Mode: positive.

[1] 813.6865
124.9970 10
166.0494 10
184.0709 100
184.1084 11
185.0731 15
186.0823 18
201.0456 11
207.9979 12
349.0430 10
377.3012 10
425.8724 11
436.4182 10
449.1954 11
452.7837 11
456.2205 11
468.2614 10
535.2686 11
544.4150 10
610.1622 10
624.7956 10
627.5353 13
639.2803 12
sphingomyelin; SM 42:2;O2; C47H93N2O6P; [M+H]+. It comes off at 12.0 min.
Fragment ions: 544.4150 C30H59NO5P+; 184.1084 C6H19NO3P+; 166.0494 C8H8NO3+; 124.9970 C4HN2O3+

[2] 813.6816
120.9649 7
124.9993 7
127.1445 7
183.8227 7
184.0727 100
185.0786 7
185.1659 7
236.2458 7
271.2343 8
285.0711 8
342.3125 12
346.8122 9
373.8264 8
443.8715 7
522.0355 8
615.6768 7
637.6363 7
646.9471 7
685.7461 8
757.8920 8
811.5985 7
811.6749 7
Lipid: SM 42:2;O2 (C47H93N2O6P, [M+H]+). It comes off at 12.1 min.
Fragment ions: 615.6768 C44H87+; 342.3125 C24H40N+; 184.0727 C5H15NO4P+; 124.9993 C2H6O4P+

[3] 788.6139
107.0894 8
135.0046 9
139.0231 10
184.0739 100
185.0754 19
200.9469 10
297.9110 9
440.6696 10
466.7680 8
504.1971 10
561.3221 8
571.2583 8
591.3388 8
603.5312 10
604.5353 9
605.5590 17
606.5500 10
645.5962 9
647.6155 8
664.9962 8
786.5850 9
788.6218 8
phosphatidylcholine; PC 36:1; C44H86NO8P; [M+H]+. Only the total of carbons and double bonds is known. It comes off at 12.3 min.
Fragment ions: 788.6218 C44H87NO8P+ precursor; 603.5312 C39H71O4+

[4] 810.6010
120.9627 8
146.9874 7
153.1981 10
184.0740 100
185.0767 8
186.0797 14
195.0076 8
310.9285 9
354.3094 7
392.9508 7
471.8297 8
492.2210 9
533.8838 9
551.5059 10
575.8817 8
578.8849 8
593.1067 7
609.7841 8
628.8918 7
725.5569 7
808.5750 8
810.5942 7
[M+H]+ of PC 38:4, C46H84NO8P (rule-based lipid annotation). Only the total of carbons and double bonds is known. It comes off at 12.5 min.
Fragment ions: 810.5942 C46H85NO8P+ precursor; 551.5059 C38H65NO+•

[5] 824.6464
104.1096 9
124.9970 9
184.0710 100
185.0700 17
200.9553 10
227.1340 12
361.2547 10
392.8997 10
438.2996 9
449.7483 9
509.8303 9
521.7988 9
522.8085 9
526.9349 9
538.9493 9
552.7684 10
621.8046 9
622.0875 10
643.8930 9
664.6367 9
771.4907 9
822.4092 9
Lipid: PC O-40:4 (C48H90NO7P, [M+H]+). Only the total of carbons and double bonds is known. It comes off at 12.6 min.
Fragment ions: 664.6367 C46H82NO+; 184.0710 C9H12O4+•

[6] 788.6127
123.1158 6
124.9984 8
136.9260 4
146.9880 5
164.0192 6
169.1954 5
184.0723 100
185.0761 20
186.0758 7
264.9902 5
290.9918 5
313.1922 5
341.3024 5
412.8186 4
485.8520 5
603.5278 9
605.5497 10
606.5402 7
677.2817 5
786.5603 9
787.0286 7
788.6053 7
[M+H]+ of PC 36:1, C44H86NO8P (rule-based lipid annotation). Only the total of carbons and double bonds is known. It comes off at 12.6 min.
Fragment ions: 788.6053 C44H87NO8P+ precursor; 606.5402 C38H72NO4+; 605.5497 C39H73O4+; 341.3024 C21H41O3+; 184.0723 C5H15NO4P+; 169.1954 C12H25+; 124.9984 C2H6O4P+; 123.1158 C9H15+

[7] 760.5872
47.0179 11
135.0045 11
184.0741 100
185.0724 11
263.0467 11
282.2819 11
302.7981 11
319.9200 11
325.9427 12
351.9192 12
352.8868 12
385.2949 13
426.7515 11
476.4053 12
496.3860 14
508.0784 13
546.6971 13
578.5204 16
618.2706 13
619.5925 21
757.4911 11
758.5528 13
PC 34:1, C42H82NO8P, [M+H]+; phosphatidylcholine by its class-specific fragments. Sum composition; the individual chains are not resolved. It comes off at 12.7 min.
Fragment ions: 385.2949 C22H41O5+

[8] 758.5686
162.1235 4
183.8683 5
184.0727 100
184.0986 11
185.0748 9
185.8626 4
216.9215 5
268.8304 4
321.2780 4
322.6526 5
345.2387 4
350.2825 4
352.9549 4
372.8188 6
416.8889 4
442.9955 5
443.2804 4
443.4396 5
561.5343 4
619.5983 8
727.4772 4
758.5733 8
Level 3: PC 34:2 | C42H80NO8P | [M+H]+. Sum composition; the individual chains are not resolved. It comes off at 13.1 min.
Fragment ions: 758.5733 C42H81NO8P+ precursor; 619.5983 C41H79O3+; 345.2387 C22H33O3+; 184.0727 C5H15NO4P+

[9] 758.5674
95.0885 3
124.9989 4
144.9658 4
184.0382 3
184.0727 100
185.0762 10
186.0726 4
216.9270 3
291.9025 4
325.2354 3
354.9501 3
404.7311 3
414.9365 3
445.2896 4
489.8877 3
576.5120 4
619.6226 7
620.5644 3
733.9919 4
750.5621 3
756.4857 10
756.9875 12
PC 34:2, C42H80NO8P, [M+H]+; phosphatidylcholine by its class-specific fragments. It comes off at 13.3 min.
Fragment ions: 184.0727 C5H15NO4P+; 124.9989 C2H6O4P+

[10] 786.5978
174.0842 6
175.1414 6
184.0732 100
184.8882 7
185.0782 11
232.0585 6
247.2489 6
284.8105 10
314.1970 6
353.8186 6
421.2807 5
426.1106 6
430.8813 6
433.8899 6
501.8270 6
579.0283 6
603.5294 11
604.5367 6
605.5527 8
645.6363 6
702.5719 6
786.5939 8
Fragments are those of a phosphatidylcholine. Mass fits PC 36:2, C44H84NO8P, as [M+H]+. It comes off at 13.6 min.
Fragment ions: 786.5939 C44H85NO8P+ precursor; 702.5719 C40H81NO6P+; 604.5367 C35H75NO4P+; 603.5294 C39H71O4+; 314.1970 C16H28NO5+; 184.0732 C5H15NO4P+

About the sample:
Source: Mus musculus
MS platform: maXis
Preparation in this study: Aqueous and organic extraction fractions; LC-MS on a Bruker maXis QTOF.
Extract: aqueous
Title: Mouse dataset
Tags: Mouse
